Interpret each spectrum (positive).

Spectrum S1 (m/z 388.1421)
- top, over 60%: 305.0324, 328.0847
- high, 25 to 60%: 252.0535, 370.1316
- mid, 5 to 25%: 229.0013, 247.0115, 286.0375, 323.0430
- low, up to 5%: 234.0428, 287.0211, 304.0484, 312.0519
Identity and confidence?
Unassigned. RT 9.6 min.

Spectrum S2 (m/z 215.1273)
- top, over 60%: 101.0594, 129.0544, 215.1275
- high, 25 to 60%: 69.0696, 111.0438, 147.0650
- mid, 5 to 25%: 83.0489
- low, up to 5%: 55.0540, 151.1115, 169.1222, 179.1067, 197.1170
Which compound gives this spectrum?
The ion is C11H19O4+. RT 10.1 min.
Peak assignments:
69.0696 C5H9+
83.0489 C5H7O+
101.0594 C5H9O2+
111.0438 C6H7O2+
129.0544 C6H9O3+
147.0650 C6H11O4+
215.1275 C11H19O4+ precursor

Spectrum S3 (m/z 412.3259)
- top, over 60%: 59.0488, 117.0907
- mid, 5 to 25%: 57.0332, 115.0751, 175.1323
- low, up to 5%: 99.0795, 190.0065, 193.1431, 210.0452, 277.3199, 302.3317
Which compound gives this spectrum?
Ion C20H46NO7+, likely [M+NH4]+ of C20H42O7; structure open. Class: Organooxygen compounds. RT 9.9 min.
Chance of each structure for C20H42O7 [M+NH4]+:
0.24 CCOC(C)COC(C)COC(C)COC(C)COC(C)COC(C)CO
0.20 CCOCC(C)OCC(C)OCC(C)OCC(C)OCC(C)OCC(C)O
0.56 not listed
Peak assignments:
57.0332 C3H5O+
59.0488 C3H7O+
99.0795 C6H11O+
115.0751 C6H11O2+
117.0907 C6H13O2+
175.1323 C9H19O3+

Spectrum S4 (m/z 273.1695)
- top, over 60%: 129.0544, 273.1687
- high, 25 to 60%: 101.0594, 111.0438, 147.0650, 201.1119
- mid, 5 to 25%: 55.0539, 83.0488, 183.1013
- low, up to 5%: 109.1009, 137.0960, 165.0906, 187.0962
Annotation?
The ion is C14H25O5+. RT 9.2 min.
Peak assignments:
55.0539 C4H7+
83.0488 C5H7O+
101.0594 C5H9O2+
111.0438 C6H7O2+
129.0544 C6H9O3+
147.0650 C6H11O4+
183.1013 C10H15O3+
201.1119 C10H17O4+
273.1687 C14H25O5+ precursor

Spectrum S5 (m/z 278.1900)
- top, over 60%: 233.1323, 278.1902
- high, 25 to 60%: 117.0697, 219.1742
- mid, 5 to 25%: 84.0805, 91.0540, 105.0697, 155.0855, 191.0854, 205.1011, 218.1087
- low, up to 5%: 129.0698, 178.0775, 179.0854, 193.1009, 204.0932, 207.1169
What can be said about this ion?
Putatively Amitriptyline (C20H23N, [M+H]+): c12ccccc1C(=CCCN(C)C)c1ccccc1CC2. Belongs to Benzenoids > Dibenzocycloheptenes. RT 10.1 min.
Peak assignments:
84.0805 C5H10N+
91.0540 C7H7+ benzyl/tropylium
105.0697 C8H9+
117.0697 C9H9+
129.0698 C10H9+
155.0855 C12H11+
179.0854 C14H11+
191.0854 C15H11+
193.1009 C15H13+
205.1011 C16H13+ (*C=C1c2ccccc2CCc2ccccc21)
207.1169 C16H15+ (*C=C1c2ccccc2CCc2ccccc21)
233.1323 C18H17+
278.1902 C20H24N+ precursor

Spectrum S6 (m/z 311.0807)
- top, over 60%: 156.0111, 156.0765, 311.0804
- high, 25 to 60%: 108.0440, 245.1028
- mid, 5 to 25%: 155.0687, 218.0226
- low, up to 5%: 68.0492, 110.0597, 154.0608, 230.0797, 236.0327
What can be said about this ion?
C12H14N4O4S, seen as [M+H]+. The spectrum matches Sulfadimethoxine, COc1cc(NS(=O)(=O)c2ccc(N)cc2)nc(OC)n1 (MSI level 2). RT 9.0 min.
Peak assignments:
108.0440 C6H6NO+
110.0597 C6H8NO+
154.0608 C6H8N3O2+ (*Nc1cc(OC)nc(OC)n1)
156.0111 C6H6NO2S+ (*S(=O)(=O)c1ccc(N)cc1)
156.0765 C6H10N3O2+ (*Nc1cc(OC)nc(OC)n1)
218.0226 C6H8N3O4S+ (*S(=O)(=O)Nc1cc(OC)nc(OC)n1)
245.1028 C12H13N4O2+
311.0804 C12H15N4O4S+ precursor

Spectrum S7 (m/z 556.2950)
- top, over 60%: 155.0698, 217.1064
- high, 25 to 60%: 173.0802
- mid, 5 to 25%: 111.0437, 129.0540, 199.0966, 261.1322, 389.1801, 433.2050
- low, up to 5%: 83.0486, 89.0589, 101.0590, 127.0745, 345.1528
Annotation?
Ion C24H46NO13+, likely [M+NH4]+ of C24H42O13; structure open. Class: Carboxylic acids and derivatives. RT 10.0 min.
Chance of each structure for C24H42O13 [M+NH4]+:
0.18 O=C(CCCCC(=O)OCCOCCOC(=O)CCCCC(=O)OCCOCCO)OCCOCCO (in silico)
0.82 not listed
Peak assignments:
111.0437 C6H7O2+
129.0540 C6H9O3+
155.0698 C8H11O3+
173.0802 C8H13O4+
199.0966 C10H15O4+
217.1064 C10H17O5+
261.1322 C12H21O6+

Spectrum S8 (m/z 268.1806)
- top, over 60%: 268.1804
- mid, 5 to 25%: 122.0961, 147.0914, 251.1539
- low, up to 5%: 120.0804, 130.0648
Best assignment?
Ion C17H22N3+, likely [M+H]+ of C17H21N3; structure open. Class: Benzene and substituted derivatives. RT 9.2 min.
Peak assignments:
120.0804 C8H10N+
122.0961 C8H12N+
130.0648 C9H8N+
147.0914 C9H11N2+
251.1539 C17H19N2+
268.1804 C17H22N3+ precursor

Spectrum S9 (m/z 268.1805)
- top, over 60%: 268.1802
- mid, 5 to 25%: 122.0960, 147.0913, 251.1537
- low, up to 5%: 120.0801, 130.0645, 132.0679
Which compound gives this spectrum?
Ion C17H22N3+, likely [M+H]+ of C17H21N3; structure open. Class: Benzene and substituted derivatives. RT 9.7 min.
Peak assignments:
120.0801 C8H10N+
122.0960 C8H12N+
130.0645 C9H8N+
147.0913 C9H11N2+
251.1537 C17H19N2+
268.1802 C17H22N3+ precursor

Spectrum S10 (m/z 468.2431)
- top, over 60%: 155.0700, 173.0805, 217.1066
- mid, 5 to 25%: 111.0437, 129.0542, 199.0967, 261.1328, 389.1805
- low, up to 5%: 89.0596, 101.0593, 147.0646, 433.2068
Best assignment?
Ion C20H38NO11+, likely [M+NH4]+ of C20H34O11; structure open. Class: Carboxylic acids and derivatives. RT 9.3 min.
Chance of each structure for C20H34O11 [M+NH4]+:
0.07 O=C(O)CCCCC(=O)OCCOCCOCCOCCOC(=O)CCCCC(=O)O
0.05 O=C(CCCCC(=O)OCCOCCOC(=O)CCCCC(=O)OCCO)OCCO (in silico)
0.88 not listed
Peak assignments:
111.0437 C6H7O2+
129.0542 C6H9O3+
155.0700 C8H11O3+
173.0805 C8H13O4+
199.0967 C10H15O4+
217.1066 C10H17O5+
261.1328 C12H21O6+
389.1805 C18H29O9+
433.2068 C20H33O10+

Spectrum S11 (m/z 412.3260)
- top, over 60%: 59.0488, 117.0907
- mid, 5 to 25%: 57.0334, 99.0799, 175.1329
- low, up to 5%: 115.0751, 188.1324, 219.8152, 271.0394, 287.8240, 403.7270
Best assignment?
Ion C20H46NO7+, likely [M+NH4]+ of C20H42O7; structure open. RT 10.0 min.
Chance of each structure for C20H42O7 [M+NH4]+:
0.24 CCOC(C)COC(C)COC(C)COC(C)COC(C)COC(C)CO
0.20 CCOCC(C)OCC(C)OCC(C)OCC(C)OCC(C)OCC(C)O
0.56 not listed
Peak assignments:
57.0334 C3H5O+
59.0488 C3H7O+
99.0799 C6H11O+
115.0751 C6H11O2+
117.0907 C6H13O2+
175.1329 C9H19O3+

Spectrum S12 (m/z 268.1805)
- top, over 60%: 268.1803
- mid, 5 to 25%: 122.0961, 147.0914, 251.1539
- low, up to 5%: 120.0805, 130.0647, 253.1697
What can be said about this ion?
Ion C17H22N3+, likely [M+H]+ of C17H21N3; structure open. Class: Benzene and substituted derivatives. RT 8.9 min.
Peak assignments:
120.0805 C8H10N+
122.0961 C8H12N+
130.0647 C9H8N+
147.0914 C9H11N2+
251.1539 C17H19N2+
268.1803 C17H22N3+ precursor

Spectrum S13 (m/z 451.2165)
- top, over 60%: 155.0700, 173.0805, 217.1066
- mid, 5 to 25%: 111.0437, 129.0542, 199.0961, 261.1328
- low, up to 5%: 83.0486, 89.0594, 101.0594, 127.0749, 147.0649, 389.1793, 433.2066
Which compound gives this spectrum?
Ion C20H35O11+, likely [M+H]+ of C20H34O11; structure open. Class: Carboxylic acids and derivatives. RT 9.3 min.
Chance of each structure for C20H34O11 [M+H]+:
0.08 O=C(O)CCCCC(=O)OCCOCCOC(=O)CCCCC(=O)OCCOCCO (in silico)
0.06 O=C(CCCCC(=O)OCCOCCOC(=O)CCCCC(=O)OCCO)OCCO (in silico)
0.86 not listed
Peak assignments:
101.0594 C5H9O2+
111.0437 C6H7O2+
129.0542 C6H9O3+
155.0700 C8H11O3+
173.0805 C8H13O4+
199.0961 C10H15O4+
217.1066 C10H17O5+
261.1328 C12H21O6+

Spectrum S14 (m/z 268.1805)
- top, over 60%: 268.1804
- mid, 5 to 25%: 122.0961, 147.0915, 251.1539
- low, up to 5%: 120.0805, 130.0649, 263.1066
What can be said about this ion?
Ion C17H22N3+, likely [M+H]+ of C17H21N3; structure open. RT 9.5 min.
Peak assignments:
122.0961 C8H12N+
130.0649 C9H8N+
147.0915 C9H11N2+
251.1539 C17H19N2+
268.1804 C17H22N3+ precursor

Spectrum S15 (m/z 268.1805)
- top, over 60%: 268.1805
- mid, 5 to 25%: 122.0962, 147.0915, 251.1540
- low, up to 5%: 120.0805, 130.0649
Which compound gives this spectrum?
Ion C17H22N3+, likely [M+H]+ of C17H21N3; structure open. Class: Benzene and substituted derivatives. RT 9.0 min.
Peak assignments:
120.0805 C8H10N+
122.0962 C8H12N+
130.0649 C9H8N+
147.0915 C9H11N2+
251.1540 C17H19N2+
268.1805 C17H22N3+ precursor

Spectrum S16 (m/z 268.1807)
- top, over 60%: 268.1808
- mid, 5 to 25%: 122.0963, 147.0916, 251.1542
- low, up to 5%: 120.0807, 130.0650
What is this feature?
Ion C17H22N3+, likely [M+H]+ of C17H21N3; structure open. Class: Benzene and substituted derivatives. RT 9.2 min.
Peak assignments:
120.0807 C8H10N+
122.0963 C8H12N+
130.0650 C9H8N+
147.0916 C9H11N2+
251.1542 C17H19N2+
268.1808 C17H22N3+ precursor

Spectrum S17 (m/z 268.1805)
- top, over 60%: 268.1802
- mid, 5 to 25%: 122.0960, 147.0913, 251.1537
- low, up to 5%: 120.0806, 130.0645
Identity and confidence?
Ion C17H22N3+, likely [M+H]+ of C17H21N3; structure open. Class: Benzene and substituted derivatives. RT 9.5 min.
Peak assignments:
120.0806 C8H10N+
122.0960 C8H12N+
130.0645 C9H8N+
147.0913 C9H11N2+
251.1537 C17H19N2+
268.1802 C17H22N3+ precursor

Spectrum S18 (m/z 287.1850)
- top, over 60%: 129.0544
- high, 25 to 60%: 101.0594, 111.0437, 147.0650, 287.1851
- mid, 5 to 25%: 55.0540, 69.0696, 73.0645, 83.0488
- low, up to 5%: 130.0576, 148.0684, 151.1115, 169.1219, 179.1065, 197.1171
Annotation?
The ion is C15H27O5+. RT 10.0 min.
Peak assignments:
55.0540 C4H7+
69.0696 C5H9+
73.0645 C4H9O+
83.0488 C5H7O+
101.0594 C5H9O2+
111.0437 C6H7O2+
129.0544 C6H9O3+
147.0650 C6H11O4+
197.1171 C11H17O3+
287.1851 C15H27O5+ precursor

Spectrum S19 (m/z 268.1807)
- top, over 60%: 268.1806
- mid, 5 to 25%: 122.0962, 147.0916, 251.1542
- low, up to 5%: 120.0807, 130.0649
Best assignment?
Ion C17H22N3+, likely [M+H]+ of C17H21N3; structure open. Class: Benzene and substituted derivatives. RT 9.0 min.
Peak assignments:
120.0807 C8H10N+
122.0962 C8H12N+
130.0649 C9H8N+
147.0916 C9H11N2+
251.1542 C17H19N2+
268.1806 C17H22N3+ precursor

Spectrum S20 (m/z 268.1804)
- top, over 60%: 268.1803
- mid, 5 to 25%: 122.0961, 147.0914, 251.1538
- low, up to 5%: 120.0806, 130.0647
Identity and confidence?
Ion C17H22N3+, likely [M+H]+ of C17H21N3; structure open. Class: Benzene and substituted derivatives. RT 9.4 min.
Peak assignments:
120.0806 C8H10N+
122.0961 C8H12N+
130.0647 C9H8N+
147.0914 C9H11N2+
251.1538 C17H19N2+
268.1803 C17H22N3+ precursor

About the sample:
MS platform: Q Exactive
Study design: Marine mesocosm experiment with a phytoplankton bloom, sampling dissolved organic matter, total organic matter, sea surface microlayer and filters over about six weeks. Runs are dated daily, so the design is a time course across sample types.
Run type: blank
Project: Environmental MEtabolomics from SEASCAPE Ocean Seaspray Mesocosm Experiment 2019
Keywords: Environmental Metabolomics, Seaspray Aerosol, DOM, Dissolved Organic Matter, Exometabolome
